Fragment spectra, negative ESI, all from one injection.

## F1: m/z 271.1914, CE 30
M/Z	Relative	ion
59.014	82	C2H3O2-
87.009	88	C3H3O3-
97.929	57
117.114	55
271.191	100	C15H27O4- precursor
Assignment: The ion is C15H27O4-. Estimated probability 0.91. Retention time: 1635 s.

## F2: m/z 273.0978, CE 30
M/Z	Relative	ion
59.014	67	C2H3O2-
87.009	45	C3H3O3-
191.946	29
213.077	100	C10H13O5- loss of C2H4O2
273.099	91	C12H17O7- precursor
Assignment: The ion is C12H17O7-. Estimated probability 0.99. Retention time: 1635 s.

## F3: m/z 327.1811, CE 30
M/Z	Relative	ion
59.014	100	C2H3O2-
87.009	43	C3H3O3-
120.150	48
Assignment: The ion is C17H27O6-. Estimated probability 0.91. Retention time: 1636 s.

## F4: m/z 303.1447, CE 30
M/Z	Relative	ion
57.913	26
59.014	100	C2H3O2-
87.009	39	C3H3O3-
99.045	28	C5H7O2-
Assignment: The ion is C14H23O7-. Estimated probability 0.98. Retention time: 1636 s.

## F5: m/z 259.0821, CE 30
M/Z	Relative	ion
59.014	72	C2H3O2-
87.009	100	C3H3O3-
111.081	29	C7H11O-
259.084	47	C11H15O7- precursor
Assignment: The ion is C11H15O7-. Estimated probability 0.99. Retention time: 1635 s.

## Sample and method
Source: Caenorhabditis elegans
Mass spectrometer: Thermo Orbitrap ID-X Tribrid
Material: whole worms (day 1 adults)
Method: negative mode lipidomics, C18
Medium: NGM plates with OP50, 51 mM NaCl
Genotype: osm-8(dr170) mutant
Time: day 1 adult
Sample: sample source: C.Elegans tissue
Project: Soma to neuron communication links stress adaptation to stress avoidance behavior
